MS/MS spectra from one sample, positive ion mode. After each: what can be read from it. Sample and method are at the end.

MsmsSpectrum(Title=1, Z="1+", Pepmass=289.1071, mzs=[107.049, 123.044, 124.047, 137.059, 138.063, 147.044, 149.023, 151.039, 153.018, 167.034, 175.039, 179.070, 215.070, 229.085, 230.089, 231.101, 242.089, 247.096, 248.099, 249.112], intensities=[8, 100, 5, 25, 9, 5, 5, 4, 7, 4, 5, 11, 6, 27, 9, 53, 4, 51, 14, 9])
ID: Likely formula C16H16O5 ([M+H]+, ion C16H17O5+). Confidence 0.98. Observed at 9.8 min.
Fragment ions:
- 107.049: C7H7O+
- 123.044: C7H7O2+
- 137.059: C8H9O2+
- 147.044: C9H7O2+
- 149.023: C8H5O3+
- 151.039: C8H7O3+
- 153.018: C7H5O4+
- 167.034: C8H7O4+
- 175.039: C10H7O3+
- 179.070: C10H11O3+
- 215.070: C13H11O3+
- 229.085: C14H13O3+
- 231.101: C14H15O3+
- 247.096: C14H15O4+

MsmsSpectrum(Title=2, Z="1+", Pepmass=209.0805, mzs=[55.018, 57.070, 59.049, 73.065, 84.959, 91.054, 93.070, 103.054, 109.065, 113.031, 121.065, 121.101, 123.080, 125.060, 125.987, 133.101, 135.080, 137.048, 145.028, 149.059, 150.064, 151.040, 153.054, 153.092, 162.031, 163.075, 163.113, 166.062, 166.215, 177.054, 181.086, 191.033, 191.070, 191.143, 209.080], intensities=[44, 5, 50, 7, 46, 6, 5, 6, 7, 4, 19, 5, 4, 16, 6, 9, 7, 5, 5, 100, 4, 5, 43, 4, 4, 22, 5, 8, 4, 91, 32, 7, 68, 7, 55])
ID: Composition C11H13O4+; not identified further. Confidence 1.00. Observed at 9.8 min.
Fragment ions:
- 55.018: C3H3O+
- 57.070: C4H9+
- 59.049: C3H7O+
- 73.065: C4H9O+
- 91.054: C7H7+
- 93.070: C7H9+
- 103.054: C8H7+
- 109.065: C7H9O+
- 121.065: C8H9O+
- 121.101: C9H13+
- 123.080: C8H11O+
- 125.060: C7H9O2+
- 135.080: C9H11O+
- 145.028: C9H5O2+
- 149.059: C9H9O2+
- 151.040: C8H7O3+
- 153.054: C8H9O3+
- 153.092: C9H13O2+
- 163.075: C10H11O2+
- 177.054: C10H9O3+
- 181.086: C10H13O3+
- 191.070: C11H11O3+
- 209.080: C11H13O4+ precursor

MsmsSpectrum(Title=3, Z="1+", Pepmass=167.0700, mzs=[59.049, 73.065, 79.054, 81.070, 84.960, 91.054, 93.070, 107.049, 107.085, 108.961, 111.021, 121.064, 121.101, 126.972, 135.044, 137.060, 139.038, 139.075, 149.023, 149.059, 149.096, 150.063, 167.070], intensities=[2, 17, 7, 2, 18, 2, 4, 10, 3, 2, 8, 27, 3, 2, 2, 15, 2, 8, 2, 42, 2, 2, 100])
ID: Likely formula C9H10O3 ([M+H]+, ion C9H11O3+). Confidence 0.93. Observed at 9.8 min.
Fragment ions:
- 59.049: C3H7O+
- 79.054: C6H7+
- 81.070: C6H9+
- 91.054: C7H7+
- 93.070: C7H9+
- 107.049: C7H7O+
- 121.064: C8H9O+
- 135.044: C8H7O2+
- 137.060: C8H9O2+
- 139.038: C7H7O3+
- 139.075: C8H11O2+
- 149.059: C9H9O2+
- 167.070: C9H11O3+ precursor

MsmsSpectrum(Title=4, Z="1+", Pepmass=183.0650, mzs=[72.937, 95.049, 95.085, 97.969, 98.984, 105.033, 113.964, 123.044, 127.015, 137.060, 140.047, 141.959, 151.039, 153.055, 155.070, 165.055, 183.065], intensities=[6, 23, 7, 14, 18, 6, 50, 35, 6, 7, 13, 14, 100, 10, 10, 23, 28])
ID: Likely formula C9H10O4 ([M+H]+, ion C9H11O4+). Confidence 0.92. Observed at 9.8 min.
Chance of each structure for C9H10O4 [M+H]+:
- Syringaldehyde, COc1cc(C=O)cc(OC)c1O: 0.30
- none of these: 0.70
Fragment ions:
- 95.049: C6H7O+
- 95.085: C7H11+
- 105.033: C7H5O+
- 123.044: C7H7O2+
- 137.060: C8H9O2+
- 151.039: C8H7O3+
- 153.055: C8H9O3+
- 155.070: C8H11O3+
- 165.055: C9H9O3+
- 183.065: C9H11O4+ precursor

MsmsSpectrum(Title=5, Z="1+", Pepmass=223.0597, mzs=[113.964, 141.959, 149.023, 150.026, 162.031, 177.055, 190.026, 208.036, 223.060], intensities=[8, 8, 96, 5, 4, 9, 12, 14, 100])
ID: Likely formula C11H10O5 ([M+H]+, ion C11H11O5+). Confidence 0.94. Observed at 9.8 min.
Chance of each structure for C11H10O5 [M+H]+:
- ethyl 2-(1,3-benzodioxol-5-yl)-2-oxoacetate, CCOC(=O)C(=O)c1ccc2c(c1)OCO2: 0.05
- 2-(2-oxopropoxycarbonyl)benzoic acid, CC(=O)COC(=O)c1ccccc1C(=O)O: 0.04
- 2-(oxiran-2-ylmethoxycarbonyl)benzoic acid, O=C(O)c1ccccc1C(=O)OCC1CO1: 0.03
- none of these: 0.88
Fragment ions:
- 149.023: C8H5O3+
- 177.055: C10H9O3+
- 223.060: C11H11O5+ precursor

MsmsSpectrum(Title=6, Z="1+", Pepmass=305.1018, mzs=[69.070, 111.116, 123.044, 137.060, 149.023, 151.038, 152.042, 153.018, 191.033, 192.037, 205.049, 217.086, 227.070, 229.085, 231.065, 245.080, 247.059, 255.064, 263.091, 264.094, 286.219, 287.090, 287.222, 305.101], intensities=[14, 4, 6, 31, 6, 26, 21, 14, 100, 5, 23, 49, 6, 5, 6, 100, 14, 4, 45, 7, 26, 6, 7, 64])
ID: Likely formula C16H16O6 ([M+H]+, ion C16H17O6+). Likely class: Coumarins and derivatives. Confidence 0.95. Observed at 9.8 min.
Fragment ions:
- 69.070: C5H9+
- 123.044: C7H7O2+
- 137.060: C8H9O2+
- 149.023: C8H5O3+
- 151.038: C8H7O3+
- 153.018: C7H5O4+
- 191.033: C10H7O4+
- 205.049: C11H9O4+
- 217.086: C13H13O3+
- 227.070: C14H11O3+
- 229.085: C14H13O3+
- 231.065: C13H11O4+
- 245.080: C14H13O4+
- 247.059: C13H11O5+
- 255.064: C15H11O4+
- 263.091: C14H15O5+
- 287.090: C16H15O5+
- 305.101: C16H17O6+ precursor

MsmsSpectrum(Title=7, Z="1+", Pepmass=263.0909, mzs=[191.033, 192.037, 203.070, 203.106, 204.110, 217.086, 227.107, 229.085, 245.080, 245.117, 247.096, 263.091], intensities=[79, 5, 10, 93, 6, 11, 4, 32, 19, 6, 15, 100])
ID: Composition C14H15O5+; not identified further. Possibly formed in the source. Confidence 0.99. Observed at 9.8 min.
Fragment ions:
- 191.033: C10H7O4+
- 203.070: C12H11O3+
- 217.086: C13H13O3+
- 245.080: C14H13O4+
- 263.091: C14H15O5+ precursor

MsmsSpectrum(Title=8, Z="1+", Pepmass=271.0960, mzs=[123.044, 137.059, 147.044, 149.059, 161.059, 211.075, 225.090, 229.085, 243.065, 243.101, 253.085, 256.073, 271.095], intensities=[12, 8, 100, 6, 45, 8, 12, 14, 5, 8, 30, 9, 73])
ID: Level 3: related to the [M+H]+ ion of Brazilein, O=C1C=CC2=C3c4cc(O)c(O)cc4CC3(O)COC2=C1, with +H2 -O (-13.9793 Da). Formula C16H14O4, [M+H]+. The scaffold is a hypothesis. Observed at 9.8 min.
Fragment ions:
- 123.044: C7H7O2+
- 137.059: C8H9O2+
- 147.044: C9H7O2+
- 161.059: C10H9O2+
- 211.075: C14H11O2+
- 225.090: C15H13O2+
- 243.101: C15H15O3+
- 253.085: C16H13O3+
- 271.095: C16H15O4+ precursor

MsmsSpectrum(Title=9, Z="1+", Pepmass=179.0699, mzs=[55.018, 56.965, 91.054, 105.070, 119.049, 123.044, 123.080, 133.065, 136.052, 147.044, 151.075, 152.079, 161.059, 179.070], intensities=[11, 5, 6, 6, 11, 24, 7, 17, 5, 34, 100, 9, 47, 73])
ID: Likely formula C10H10O3 ([M+H]+, ion C10H11O3+). Confidence 0.84. Observed at 9.9 min.
Chance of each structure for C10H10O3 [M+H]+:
- CC=CC1=CC(=O)C(OC)=CC1=O (in silico): 0.13
- 3-(4-Hydroxy-2-methoxyphenyl)-2-propenal, COc1cc(O)ccc1C=CC=O: 0.07
- none of these: 0.80
Fragment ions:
- 55.018: C3H3O+
- 91.054: C7H7+
- 105.070: C8H9+
- 119.049: C8H7O+
- 123.044: C7H7O2+
- 123.080: C8H11O+
- 133.065: C9H9O+
- 147.044: C9H7O2+
- 151.075: C9H11O2+
- 161.059: C10H9O2+
- 179.070: C10H11O3+ precursor

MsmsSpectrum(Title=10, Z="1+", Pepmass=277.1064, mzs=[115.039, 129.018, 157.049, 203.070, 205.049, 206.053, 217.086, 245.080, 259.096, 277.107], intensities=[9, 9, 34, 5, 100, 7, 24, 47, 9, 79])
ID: Likely formula C15H16O5 ([M+H]+, ion C15H17O5+). Likely class: Coumarins and derivatives. Confidence 0.95. Observed at 9.9 min.
Fragment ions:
- 115.039: C5H7O3+
- 129.018: C5H5O4+
- 157.049: C7H9O4+
- 203.070: C12H11O3+
- 205.049: C11H9O4+
- 217.086: C13H13O3+
- 245.080: C14H13O4+
- 259.096: C15H15O4+
- 277.107: C15H17O5+ precursor

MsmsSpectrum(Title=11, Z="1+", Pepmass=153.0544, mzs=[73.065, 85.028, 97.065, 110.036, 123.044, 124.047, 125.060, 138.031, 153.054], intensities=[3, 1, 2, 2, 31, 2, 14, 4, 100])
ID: Composition C8H9O3+; not identified further. Confidence 1.00. Observed at 9.9 min.
Chance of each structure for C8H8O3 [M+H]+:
- Vanillin, COc1cc(C=O)ccc1O: 0.09
- 2-(methoxymethyl)cyclohexa-2,5-diene-1,4-dione, COCC1=CC(=O)C=CC1=O: 0.09
- 3,4-Methylenedioxyanisole, COc1ccc2c(c1)OCO2: 0.08
- 4-Hydroxy-2-methoxybenzaldehyde, COc1cc(O)ccc1C=O: 0.06
- COc1cccc2c1OCO2: 0.04
- none of these: 0.64
Fragment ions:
- 85.028: C4H5O2+
- 97.065: C6H9O+
- 123.044: C7H7O2+
- 125.060: C7H9O2+
- 153.054: C8H9O3+ precursor

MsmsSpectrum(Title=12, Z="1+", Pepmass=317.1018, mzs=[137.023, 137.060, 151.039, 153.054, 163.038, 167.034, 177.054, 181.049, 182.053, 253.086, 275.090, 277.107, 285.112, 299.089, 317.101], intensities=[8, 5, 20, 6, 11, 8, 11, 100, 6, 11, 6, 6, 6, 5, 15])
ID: Composition C17H17O6+; not identified further. Confidence 0.99. Observed at 9.9 min.
Fragment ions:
- 137.023: C7H5O3+
- 137.060: C8H9O2+
- 151.039: C8H7O3+
- 153.054: C8H9O3+
- 163.038: C9H7O3+
- 167.034: C8H7O4+
- 177.054: C10H9O3+
- 181.049: C9H9O4+
- 253.086: C16H13O3+
- 275.090: C15H15O5+
- 299.089: C17H15O5+
- 317.101: C17H17O6+ precursor

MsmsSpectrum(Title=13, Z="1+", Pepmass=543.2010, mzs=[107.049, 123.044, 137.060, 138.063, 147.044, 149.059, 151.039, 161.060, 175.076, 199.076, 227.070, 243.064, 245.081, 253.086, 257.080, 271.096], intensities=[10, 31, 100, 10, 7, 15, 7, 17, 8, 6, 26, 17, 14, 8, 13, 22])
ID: Composition C32H31O8+; not identified further. Confidence 0.99. Observed at 9.9 min.
Fragment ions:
- 107.049: C7H7O+
- 123.044: C7H7O2+
- 137.060: C8H9O2+
- 147.044: C9H7O2+
- 149.059: C9H9O2+
- 151.039: C8H7O3+
- 161.060: C10H9O2+
- 175.076: C11H11O2+
- 199.076: C13H11O2+
- 227.070: C14H11O3+
- 243.064: C14H11O4+
- 245.081: C14H13O4+
- 253.086: C16H13O3+
- 257.080: C15H13O4+
- 271.096: C16H15O4+

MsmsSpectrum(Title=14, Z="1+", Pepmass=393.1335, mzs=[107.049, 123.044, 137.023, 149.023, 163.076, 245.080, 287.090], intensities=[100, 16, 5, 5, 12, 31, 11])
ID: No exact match. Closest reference: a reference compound, Cc1c(O)ccc2c1OCC(c1ccc(O)cc1)C2c1ccc(O)cc1 ([M+H]+ 349.1434), shifted by +43.9898 (+CO2). Ion C23H21O6+, neutral C23H20O6. The scaffold is a hypothesis. Observed at 9.9 min.
Fragment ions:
- 107.049: C7H7O+
- 123.044: C7H7O2+
- 245.080: C14H13O4+
- 287.090: C16H15O5+

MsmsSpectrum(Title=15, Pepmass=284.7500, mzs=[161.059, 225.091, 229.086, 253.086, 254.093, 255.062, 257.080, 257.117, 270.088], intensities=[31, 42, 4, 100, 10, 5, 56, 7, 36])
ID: Unknown. Observed at 9.9 min.

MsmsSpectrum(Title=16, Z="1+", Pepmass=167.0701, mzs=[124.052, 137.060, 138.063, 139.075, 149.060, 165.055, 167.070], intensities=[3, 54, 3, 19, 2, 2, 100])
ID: Composition C9H11O3+; not identified further. Confidence 1.00. Observed at 10.0 min.
Fragment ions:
- 137.060: C8H9O2+
- 139.075: C8H11O2+
- 149.060: C9H9O2+
- 167.070: C9H11O3+ precursor

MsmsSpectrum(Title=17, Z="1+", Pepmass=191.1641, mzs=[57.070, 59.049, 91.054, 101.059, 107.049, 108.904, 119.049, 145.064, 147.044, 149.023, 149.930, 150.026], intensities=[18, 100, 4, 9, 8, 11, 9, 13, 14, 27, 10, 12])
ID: Likely formula C10H22O3 ([M+H]+, ion C10H23O3+). Likely class: Organooxygen compounds. Confidence 0.93. Observed at 10.0 min.
Chance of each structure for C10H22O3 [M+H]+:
- 1-(1-butoxypropan-2-yloxy)propan-2-ol, CCCCOCC(C)OCC(C)O: 0.17
- 3-(3-butoxypropoxy)propan-1-ol, CCCCOCCCOCCCO (in silico): 0.03
- none of these: 0.80
Fragment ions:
- 57.070: C4H9+
- 59.049: C3H7O+
- 101.059: C5H9O2+

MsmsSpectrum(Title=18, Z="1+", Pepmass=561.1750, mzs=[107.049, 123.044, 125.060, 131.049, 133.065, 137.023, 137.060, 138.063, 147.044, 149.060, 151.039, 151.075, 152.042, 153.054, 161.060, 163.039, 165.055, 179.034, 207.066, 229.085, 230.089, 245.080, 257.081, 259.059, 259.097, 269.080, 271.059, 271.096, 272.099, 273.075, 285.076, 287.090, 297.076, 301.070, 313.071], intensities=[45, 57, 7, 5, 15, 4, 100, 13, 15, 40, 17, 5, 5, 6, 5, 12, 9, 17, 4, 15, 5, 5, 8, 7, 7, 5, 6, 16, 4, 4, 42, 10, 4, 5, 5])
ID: Likely formula C31H28O10 ([M+H]+, ion C31H29O10+). Confidence 0.96. Observed at 10.0 min.
Fragment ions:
- 107.049: C7H7O+
- 123.044: C7H7O2+
- 125.060: C7H9O2+
- 131.049: C9H7O+
- 133.065: C9H9O+
- 137.023: C7H5O3+
- 137.060: C8H9O2+
- 147.044: C9H7O2+
- 149.060: C9H9O2+
- 151.039: C8H7O3+
- 151.075: C9H11O2+
- 153.054: C8H9O3+
- 161.060: C10H9O2+
- 163.039: C9H7O3+
- 165.055: C9H9O3+
- 179.034: C9H7O4+
- 207.066: C11H11O4+
- 229.085: C14H13O3+
- 245.080: C14H13O4+
- 257.081: C15H13O4+
- 259.059: C14H11O5+
- 259.097: C15H15O4+
- 269.080: C16H13O4+
- 271.059: C15H11O5+
- 271.096: C16H15O4+
- 273.075: C15H13O5+
- 285.076: C16H13O5+
- 287.090: C16H15O5+
- 297.076: C17H13O5+
- 301.070: C16H13O6+
- 313.071: C17H13O6+

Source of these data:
Listed for the study as a whole: Bacteria, Fungi
MS platform: Q Exactive Plus
Extract: 50% methanol soak
Method: reverse phase LC-MS/MS, Q Exactive Plus
Material: wood shavings extract
Title: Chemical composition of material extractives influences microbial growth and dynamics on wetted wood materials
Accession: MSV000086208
